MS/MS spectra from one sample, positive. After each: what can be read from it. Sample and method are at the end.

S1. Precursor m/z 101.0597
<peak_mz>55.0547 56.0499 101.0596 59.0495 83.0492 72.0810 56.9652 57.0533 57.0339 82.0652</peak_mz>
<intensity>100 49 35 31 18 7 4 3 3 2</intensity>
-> Likely formula C5H8O2 ([M+H]+, ion C5H9O2+). Confidence 0.98. RT 0.3 min.
Chance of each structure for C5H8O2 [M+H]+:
  5-valerolactone, O=C1CCCCO1 (49%)
  4-pentenoic acid, C=CCCC(=O)O (5%)
  Gamma-Valerolactone, CC1CCC(=O)O1 (5%)
  Glutaraldehyde, O=CCCCC=O (3%)
  none of these (38%)
Peak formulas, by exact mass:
  101.0596 = precursor
  83.0492 = C5H7O+
  59.0495 = C3H7O+
  55.0547 = C4H7+

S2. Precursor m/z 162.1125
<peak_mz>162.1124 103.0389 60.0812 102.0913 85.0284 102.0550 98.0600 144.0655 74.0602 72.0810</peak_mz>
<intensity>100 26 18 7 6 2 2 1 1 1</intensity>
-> Ion formula C7H16NO3+; adduct and structure open. Confidence 1.00. RT 0.3 min.
Peak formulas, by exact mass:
  162.1124 = precursor
  103.0389 = C4H7O3+
  102.0913 = C5H12NO+
  102.0550 = C4H8NO2+
  98.0600 = C5H8NO+
  85.0284 = C4H5O2+
  74.0602 = C3H8NO+
  60.0812 = C3H10N+

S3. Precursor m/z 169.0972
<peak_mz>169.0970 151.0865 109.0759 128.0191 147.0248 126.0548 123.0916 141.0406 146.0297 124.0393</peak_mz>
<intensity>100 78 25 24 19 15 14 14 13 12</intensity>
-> Ion formula C8H13N2O2+; adduct and structure open. Confidence 0.99. RT 0.3 min.
Peak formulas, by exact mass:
  169.0970 = precursor
  151.0865 = C8H11N2O+
  126.0548 = C6H8NO2+
  124.0393 = C6H6NO2+
  123.0916 = C7H11N2+
  109.0759 = C6H9N2+

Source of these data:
Organism or sample type: Homo sapiens
Mass spectrometer: Q Exactive
Preparation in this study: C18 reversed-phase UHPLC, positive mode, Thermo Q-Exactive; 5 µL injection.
This injection: method: C18 reversed-phase, positive mode, Q Exactive; time: 16:00
Dataset: SEED - - part 1 Jan 2018
Keywords: SEED, Human
Repository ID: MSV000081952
